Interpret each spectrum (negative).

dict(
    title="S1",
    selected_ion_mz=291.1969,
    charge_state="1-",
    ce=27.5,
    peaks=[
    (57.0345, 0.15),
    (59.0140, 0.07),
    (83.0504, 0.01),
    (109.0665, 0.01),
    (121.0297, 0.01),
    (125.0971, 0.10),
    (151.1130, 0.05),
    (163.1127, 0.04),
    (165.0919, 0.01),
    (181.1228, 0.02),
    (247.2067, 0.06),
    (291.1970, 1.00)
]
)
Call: Ion C18H27O3-, likely [M-H]- of C18H28O3; structure open.
Peak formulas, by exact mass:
  57.0345 C3H5O-
  59.0140 C2H3O2-
  83.0504 C5H7O-
  109.0665 C7H9O-
  121.0297 C7H5O2-
  125.0971 C8H13O-
  151.1130 C10H15O-
  163.1127 C11H15O-
  165.0919 C10H13O2-
  181.1228 C11H17O2-
  247.2067 C17H27O-
  291.1970 precursor

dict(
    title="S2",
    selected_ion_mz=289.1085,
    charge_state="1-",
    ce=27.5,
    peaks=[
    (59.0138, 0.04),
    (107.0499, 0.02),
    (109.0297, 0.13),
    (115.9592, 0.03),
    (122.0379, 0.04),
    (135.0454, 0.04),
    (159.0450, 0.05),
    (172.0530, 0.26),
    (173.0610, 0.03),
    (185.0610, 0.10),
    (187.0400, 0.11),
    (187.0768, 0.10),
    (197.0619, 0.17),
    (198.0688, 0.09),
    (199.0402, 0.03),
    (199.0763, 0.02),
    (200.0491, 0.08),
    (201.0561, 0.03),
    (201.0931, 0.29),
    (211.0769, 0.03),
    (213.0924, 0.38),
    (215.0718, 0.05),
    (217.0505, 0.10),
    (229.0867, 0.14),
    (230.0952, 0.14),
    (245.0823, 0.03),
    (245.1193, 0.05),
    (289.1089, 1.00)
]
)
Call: Composition C16H17O5-; not identified further.
Peak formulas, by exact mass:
  59.0138 C2H3O2-
  107.0499 C7H7O-
  109.0297 C6H5O2-
  135.0454 C8H7O2-
  159.0450 C10H7O2-
  172.0530 C11H8O2-•
  173.0610 C11H9O2-
  185.0610 C12H9O2-
  187.0400 C11H7O3-
  187.0768 C12H11O2-
  197.0619 C13H9O2-
  198.0688 C13H10O2-•
  199.0402 C12H7O3-
  199.0763 C13H11O2-
  201.0561 C12H9O3-
  201.0931 C13H13O2-
  211.0769 C14H11O2-
  213.0924 C14H13O2-
  215.0718 C13H11O3-
  217.0505 C12H9O4-
  229.0867 C14H13O3-
  230.0952 C14H14O3-•
  245.0823 C14H13O4-
  245.1193 C15H17O3-
  289.1089 precursor

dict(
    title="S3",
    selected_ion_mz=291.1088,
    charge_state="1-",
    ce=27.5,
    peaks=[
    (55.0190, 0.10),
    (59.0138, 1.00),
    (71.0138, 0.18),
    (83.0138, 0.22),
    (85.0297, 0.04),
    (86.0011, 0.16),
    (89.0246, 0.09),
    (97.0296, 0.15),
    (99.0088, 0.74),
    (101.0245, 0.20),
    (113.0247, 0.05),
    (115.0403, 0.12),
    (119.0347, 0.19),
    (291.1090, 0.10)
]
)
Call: Ion C12H19O8-, likely [M-H]- of C12H20O8; structure open.
Peak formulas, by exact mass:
  55.0190 C3H3O-
  59.0138 C2H3O2-
  71.0138 C3H3O2-
  83.0138 C4H3O2-
  85.0297 C4H5O2-
  89.0246 C3H5O3-
  97.0296 C5H5O2-
  99.0088 C4H3O3-
  101.0245 C4H5O3-
  113.0247 C5H5O3-
  115.0403 C5H7O3-
  119.0347 C4H7O4-
  291.1090 precursor
Chance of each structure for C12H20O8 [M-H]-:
  CC(=CCCOC1OC(CO)C(O)C(O)C1O)C(=O)O 6%
  O=C(O)CC=CCCOC1OC(CO)C(O)C(O)C1O (in silico) 4%
  other 90%

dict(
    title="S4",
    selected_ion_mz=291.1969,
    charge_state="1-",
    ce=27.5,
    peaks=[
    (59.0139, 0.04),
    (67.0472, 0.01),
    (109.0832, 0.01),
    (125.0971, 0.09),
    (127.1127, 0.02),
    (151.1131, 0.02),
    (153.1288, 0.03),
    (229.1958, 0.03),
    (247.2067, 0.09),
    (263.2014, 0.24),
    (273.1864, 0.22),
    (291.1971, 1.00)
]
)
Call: Ion C18H27O3-, likely [M-H]- of C18H28O3; structure open.
Peak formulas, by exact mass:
  59.0139 C2H3O2-
  125.0971 C8H13O-
  127.1127 C8H15O-
  151.1131 C10H15O-
  153.1288 C10H17O-
  229.1958 C17H25-
  247.2067 C17H27O-
  263.2014 C17H27O2-
  273.1864 C18H25O2-
  291.1971 precursor

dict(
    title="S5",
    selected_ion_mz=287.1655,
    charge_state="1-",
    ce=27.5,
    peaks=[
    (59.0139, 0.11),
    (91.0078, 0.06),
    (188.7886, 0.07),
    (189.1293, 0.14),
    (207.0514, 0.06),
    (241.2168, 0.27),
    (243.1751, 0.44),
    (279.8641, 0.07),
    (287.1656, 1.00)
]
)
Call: Composition C18H23O3-; not identified further.
Peak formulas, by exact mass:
  59.0139 C2H3O2-
  189.1293 C13H17O-
  243.1751 C17H23O-
  287.1656 precursor
Chance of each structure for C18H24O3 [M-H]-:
  Hynapene C, CC1CC(C)C2C(=O)C(C)(C=CC=CC(=O)O)C=CC2C1 12%
  Hynapene B, CC1=C(C=CC=CC(=O)O)C2C(C)CC(C)CC2CC1=O 4%
  other 84%

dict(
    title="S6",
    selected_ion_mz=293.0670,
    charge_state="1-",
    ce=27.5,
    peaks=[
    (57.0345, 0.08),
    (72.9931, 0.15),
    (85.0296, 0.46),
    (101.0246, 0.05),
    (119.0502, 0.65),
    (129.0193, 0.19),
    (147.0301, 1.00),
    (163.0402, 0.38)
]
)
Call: Ion C14H13O7-, likely [M-H]- of C14H14O7; structure open. Likely class: Cinnamic acids and derivatives.
Peak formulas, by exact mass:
  57.0345 C3H5O-
  72.9931 C2HO3-
  85.0296 C4H5O2-
  101.0246 C4H5O3-
  119.0502 C8H7O-
  129.0193 C5H5O4-
  147.0301 C5H7O5-
  163.0402 C9H7O3-
Chance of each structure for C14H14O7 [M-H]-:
  O=C(O)CCC(OC(=O)C=Cc1ccc(O)cc1)C(=O)O (in silico) 20%
  other 80%

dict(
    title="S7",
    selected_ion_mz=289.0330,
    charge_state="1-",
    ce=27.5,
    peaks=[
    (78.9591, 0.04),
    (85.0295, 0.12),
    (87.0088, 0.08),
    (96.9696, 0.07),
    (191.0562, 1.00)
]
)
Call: Ion C7H14O10P-, likely [M-H]- of C7H15O10P; structure open. Likely class: Organooxygen compounds.
Peak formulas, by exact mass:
  78.9591 O3P-
  85.0295 C4H5O2-
  87.0088 C3H3O3-
  96.9696 H2O4P-
  191.0562 C7H11O6-
Chance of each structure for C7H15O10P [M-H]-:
  O=C(O)C(O)CC(O)C(O)C(O)COP(=O)(O)O (in silico) 14%
  CC(O)(C(=O)O)C(O)C(O)C(O)COP(=O)(O)O (in silico) 7%
  other 79%

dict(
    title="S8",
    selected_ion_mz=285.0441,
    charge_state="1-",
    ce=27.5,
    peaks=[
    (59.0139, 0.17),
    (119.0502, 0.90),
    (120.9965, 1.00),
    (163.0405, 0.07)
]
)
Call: Ion C12H13O6S-, likely [M-H]- of C12H14O6S; structure open. Likely class: Phenylpropanoic acids.
Peak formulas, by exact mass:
  59.0139 C2H3O2-
  119.0502 C8H7O-
  120.9965 C3H5O3S-
  163.0405 C9H7O3-

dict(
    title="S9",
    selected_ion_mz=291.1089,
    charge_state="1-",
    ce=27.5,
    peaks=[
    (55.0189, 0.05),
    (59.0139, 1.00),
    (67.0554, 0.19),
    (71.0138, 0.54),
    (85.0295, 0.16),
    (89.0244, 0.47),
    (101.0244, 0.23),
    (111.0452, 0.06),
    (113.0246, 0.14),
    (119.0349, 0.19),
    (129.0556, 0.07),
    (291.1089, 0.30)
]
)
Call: Ion C12H19O8-, likely [M-H]- of C12H20O8; structure open. Likely class: Fatty Acyls.
Peak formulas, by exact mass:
  55.0189 C3H3O-
  59.0139 C2H3O2-
  67.0554 C5H7-
  71.0138 C3H3O2-
  85.0295 C4H5O2-
  89.0244 C3H5O3-
  101.0244 C4H5O3-
  111.0452 C6H7O2-
  113.0246 C5H5O3-
  119.0349 C4H7O4-
  129.0556 C6H9O3-
  291.1089 precursor
Chance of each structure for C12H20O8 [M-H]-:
  CC(=CCCOC1OC(CO)C(O)C(O)C1O)C(=O)O 6%
  O=C(O)CC=CCCOC1OC(CO)C(O)C(O)C1O (in silico) 4%
  other 90%

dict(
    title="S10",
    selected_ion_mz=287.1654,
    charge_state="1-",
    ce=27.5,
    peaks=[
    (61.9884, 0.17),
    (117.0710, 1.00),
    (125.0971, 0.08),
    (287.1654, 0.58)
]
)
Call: Composition C18H23O3-; not identified further. Likely class: Fatty Acyls.
Peak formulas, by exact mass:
  117.0710 C9H9-
  125.0971 C8H13O-
  287.1654 precursor

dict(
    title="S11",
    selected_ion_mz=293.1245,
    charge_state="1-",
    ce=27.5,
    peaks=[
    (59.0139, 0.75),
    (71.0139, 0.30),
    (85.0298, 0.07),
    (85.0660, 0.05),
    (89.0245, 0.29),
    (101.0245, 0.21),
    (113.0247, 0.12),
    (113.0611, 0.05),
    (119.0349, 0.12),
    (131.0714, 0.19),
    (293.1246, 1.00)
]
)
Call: Composition C12H21O8-; not identified further.
Peak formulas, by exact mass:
  59.0139 C2H3O2-
  71.0139 C3H3O2-
  85.0298 C4H5O2-
  85.0660 C5H9O-
  89.0245 C3H5O3-
  101.0245 C4H5O3-
  113.0247 C5H5O3-
  113.0611 C6H9O2-
  119.0349 C4H7O4-
  131.0714 C6H11O3-
  293.1246 precursor

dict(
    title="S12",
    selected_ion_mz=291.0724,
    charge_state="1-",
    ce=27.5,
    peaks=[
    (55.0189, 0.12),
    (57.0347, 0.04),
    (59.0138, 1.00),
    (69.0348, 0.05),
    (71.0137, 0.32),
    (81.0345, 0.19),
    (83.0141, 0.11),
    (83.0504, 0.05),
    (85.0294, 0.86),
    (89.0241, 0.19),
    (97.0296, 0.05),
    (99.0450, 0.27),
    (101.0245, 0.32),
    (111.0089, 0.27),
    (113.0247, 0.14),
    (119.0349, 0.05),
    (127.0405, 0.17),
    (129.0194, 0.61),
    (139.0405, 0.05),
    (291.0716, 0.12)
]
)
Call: Ion C11H15O9-, likely [M-H]- of C11H16O9; structure open.
Peak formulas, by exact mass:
  55.0189 C3H3O-
  57.0347 C3H5O-
  59.0138 C2H3O2-
  69.0348 C4H5O-
  71.0137 C3H3O2-
  81.0345 C5H5O-
  83.0141 C4H3O2-
  83.0504 C5H7O-
  85.0294 C4H5O2-
  89.0241 C3H5O3-
  97.0296 C5H5O2-
  99.0450 C5H7O2-
  101.0245 C4H5O3-
  111.0089 C5H3O3-
  113.0247 C5H5O3-
  119.0349 C4H7O4-
  127.0405 C6H7O3-
  129.0194 C5H5O4-
  139.0405 C7H7O3-
  291.0716 precursor

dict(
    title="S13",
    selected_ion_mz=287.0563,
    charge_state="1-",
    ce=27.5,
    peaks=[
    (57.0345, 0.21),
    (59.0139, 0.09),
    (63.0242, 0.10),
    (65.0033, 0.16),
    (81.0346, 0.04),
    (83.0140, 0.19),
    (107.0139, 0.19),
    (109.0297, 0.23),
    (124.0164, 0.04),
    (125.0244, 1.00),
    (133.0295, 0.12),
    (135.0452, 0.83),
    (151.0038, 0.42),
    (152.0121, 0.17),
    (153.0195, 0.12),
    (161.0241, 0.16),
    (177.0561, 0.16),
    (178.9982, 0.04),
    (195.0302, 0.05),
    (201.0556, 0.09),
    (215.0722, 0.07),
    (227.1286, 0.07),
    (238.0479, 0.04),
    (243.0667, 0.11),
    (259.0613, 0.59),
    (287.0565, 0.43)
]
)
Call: Formula C15H12O6, ion [M-H]-. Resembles Dihydrokaempferol (O=C1c2c(O)cc(O)cc2OC(c2ccc(O)cc2)C1O) but not peak for peak; possibly an isomer. The spectrum does not separate it from Maesopsin (O=C1c2c(O)cc(O)cc2OC1(O)Cc1ccc(O)cc1).
Peak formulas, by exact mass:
  57.0345 C3H5O-
  63.0242 C5H3-
  65.0033 C4HO-
  81.0346 C5H5O-
  83.0140 C4H3O2-
  109.0297 C6H5O2-
  125.0244 C6H5O3-
  133.0295 C8H5O2-
  135.0452 C8H7O2-
  152.0121 C7H4O4-•
  153.0195 C7H5O4-
  201.0556 C12H9O3-
  215.0722 C13H11O3-
  243.0667 C14H11O4-
  259.0613 C14H11O5-
  287.0565 precursor

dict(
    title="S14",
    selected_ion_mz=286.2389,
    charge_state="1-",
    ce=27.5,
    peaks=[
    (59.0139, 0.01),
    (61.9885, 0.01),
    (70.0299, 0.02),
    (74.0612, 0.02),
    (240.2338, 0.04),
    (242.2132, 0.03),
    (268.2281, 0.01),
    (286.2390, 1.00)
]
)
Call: Composition C16H32NO3-; not identified further.
Peak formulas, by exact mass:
  59.0139 C2H3O2-
  70.0299 C3H4NO-
  74.0612 C3H8NO-
  240.2338 C15H30NO-
  242.2132 C14H28NO2-
  268.2281 C16H30NO2-
  286.2390 precursor

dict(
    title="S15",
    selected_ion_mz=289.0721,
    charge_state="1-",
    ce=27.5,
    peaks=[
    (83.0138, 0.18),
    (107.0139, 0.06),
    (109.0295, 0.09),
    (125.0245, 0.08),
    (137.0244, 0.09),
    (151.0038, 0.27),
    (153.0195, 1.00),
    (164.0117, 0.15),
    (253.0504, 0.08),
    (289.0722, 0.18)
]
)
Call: Composition C15H13O6-; not identified further.
Peak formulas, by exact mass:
  83.0138 C4H3O2-
  109.0295 C6H5O2-
  125.0245 C6H5O3-
  137.0244 C7H5O3-
  153.0195 C7H5O4-
  253.0504 C15H9O4-
  289.0722 precursor

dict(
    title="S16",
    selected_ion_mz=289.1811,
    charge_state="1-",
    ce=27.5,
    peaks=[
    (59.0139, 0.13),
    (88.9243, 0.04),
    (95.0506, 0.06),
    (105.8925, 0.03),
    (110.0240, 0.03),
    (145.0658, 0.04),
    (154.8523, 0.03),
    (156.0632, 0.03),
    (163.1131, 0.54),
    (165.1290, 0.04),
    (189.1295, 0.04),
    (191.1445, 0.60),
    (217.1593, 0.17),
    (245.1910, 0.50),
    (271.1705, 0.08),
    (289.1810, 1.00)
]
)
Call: Composition C18H25O3-; not identified further. Likely class: Fatty Acyls.
Peak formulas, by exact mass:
  59.0139 C2H3O2-
  95.0506 C6H7O-
  145.0658 C10H9O-
  163.1131 C11H15O-
  165.1290 C11H17O-
  189.1295 C13H17O-
  191.1445 C13H19O-
  217.1593 C15H21O-
  245.1910 C17H25O-
  271.1705 C18H23O2-
  289.1810 precursor

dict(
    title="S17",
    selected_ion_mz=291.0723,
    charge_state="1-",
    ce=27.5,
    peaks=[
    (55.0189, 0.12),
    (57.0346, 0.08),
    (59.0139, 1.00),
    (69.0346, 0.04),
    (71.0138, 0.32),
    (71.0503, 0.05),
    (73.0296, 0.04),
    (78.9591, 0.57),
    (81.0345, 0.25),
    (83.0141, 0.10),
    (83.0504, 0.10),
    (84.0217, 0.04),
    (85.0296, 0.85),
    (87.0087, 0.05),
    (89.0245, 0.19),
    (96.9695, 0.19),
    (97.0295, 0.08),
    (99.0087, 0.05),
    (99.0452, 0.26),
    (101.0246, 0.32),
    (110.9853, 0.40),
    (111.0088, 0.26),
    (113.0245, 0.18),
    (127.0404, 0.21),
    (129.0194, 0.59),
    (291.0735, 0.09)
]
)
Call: Ion C11H15O9-, likely [M-H]- of C11H16O9; structure open.
Peak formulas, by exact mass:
  55.0189 C3H3O-
  57.0346 C3H5O-
  59.0139 C2H3O2-
  69.0346 C4H5O-
  71.0138 C3H3O2-
  71.0503 C4H7O-
  73.0296 C3H5O2-
  81.0345 C5H5O-
  83.0141 C4H3O2-
  83.0504 C5H7O-
  85.0296 C4H5O2-
  87.0087 C3H3O3-
  89.0245 C3H5O3-
  97.0295 C5H5O2-
  99.0087 C4H3O3-
  99.0452 C5H7O2-
  101.0246 C4H5O3-
  111.0088 C5H3O3-
  113.0245 C5H5O3-
  127.0404 C6H7O3-
  129.0194 C5H5O4-
  291.0735 precursor

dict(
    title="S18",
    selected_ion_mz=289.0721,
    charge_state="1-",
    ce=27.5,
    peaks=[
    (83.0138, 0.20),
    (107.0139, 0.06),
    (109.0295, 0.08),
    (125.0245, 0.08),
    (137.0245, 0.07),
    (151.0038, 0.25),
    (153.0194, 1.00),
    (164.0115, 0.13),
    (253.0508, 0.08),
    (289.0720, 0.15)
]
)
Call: Composition C15H13O6-; not identified further.
Peak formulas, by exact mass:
  83.0138 C4H3O2-
  109.0295 C6H5O2-
  125.0245 C6H5O3-
  137.0245 C7H5O3-
  153.0194 C7H5O4-
  253.0508 C15H9O4-
  289.0720 precursor

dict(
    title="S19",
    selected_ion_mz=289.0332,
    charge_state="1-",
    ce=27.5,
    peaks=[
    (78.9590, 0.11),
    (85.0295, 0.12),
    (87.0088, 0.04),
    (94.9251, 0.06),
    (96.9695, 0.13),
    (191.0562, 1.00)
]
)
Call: Ion C7H14O10P-, likely [M-H]- of C7H15O10P; structure open.
Peak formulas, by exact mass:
  78.9590 O3P-
  85.0295 C4H5O2-
  87.0088 C3H3O3-
  96.9695 H2O4P-
  191.0562 C7H11O6-
Chance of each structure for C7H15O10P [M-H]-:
  O=C(O)C(O)CC(O)C(O)C(O)COP(=O)(O)O (in silico) 14%
  CC(O)(C(=O)O)C(O)C(O)C(O)COP(=O)(O)O (in silico) 7%
  other 79%

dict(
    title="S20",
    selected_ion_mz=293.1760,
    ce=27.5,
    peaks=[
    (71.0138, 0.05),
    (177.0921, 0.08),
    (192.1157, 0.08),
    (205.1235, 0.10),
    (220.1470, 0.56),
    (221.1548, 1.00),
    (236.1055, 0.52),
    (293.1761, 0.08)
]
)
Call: Not annotated.

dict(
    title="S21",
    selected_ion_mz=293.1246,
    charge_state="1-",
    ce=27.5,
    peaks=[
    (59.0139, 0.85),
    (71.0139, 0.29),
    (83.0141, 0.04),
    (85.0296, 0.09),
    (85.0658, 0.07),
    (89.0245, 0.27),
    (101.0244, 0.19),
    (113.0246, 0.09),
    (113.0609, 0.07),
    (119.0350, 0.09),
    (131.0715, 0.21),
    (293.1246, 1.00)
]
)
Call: Ion C12H21O8-, likely [M-H]- of C12H22O8; structure open.
Peak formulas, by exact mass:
  59.0139 C2H3O2-
  71.0139 C3H3O2-
  83.0141 C4H3O2-
  85.0296 C4H5O2-
  85.0658 C5H9O-
  89.0245 C3H5O3-
  101.0244 C4H5O3-
  113.0246 C5H5O3-
  113.0609 C6H9O2-
  119.0350 C4H7O4-
  131.0715 C6H11O3-
  293.1246 precursor

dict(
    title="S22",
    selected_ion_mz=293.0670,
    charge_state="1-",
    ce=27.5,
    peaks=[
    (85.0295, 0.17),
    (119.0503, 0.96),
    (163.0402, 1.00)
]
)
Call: Ion C14H13O7-, likely [M-H]- of C14H14O7; structure open. Likely class: Cinnamic acids and derivatives.
Peak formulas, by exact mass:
  85.0295 C4H5O2-
  119.0503 C8H7O-
  163.0402 C9H7O3-
Chance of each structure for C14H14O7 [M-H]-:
  O=C(O)CCC(OC(=O)C=Cc1ccc(O)cc1)C(=O)O (in silico) 20%
  other 80%

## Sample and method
Species named by the depositors: Alsophila spinulosa
Acquired on: Q Exactive
Dataset: Reference metabolome of Alsophila spinulosa, several tissues, redundant spectra removed
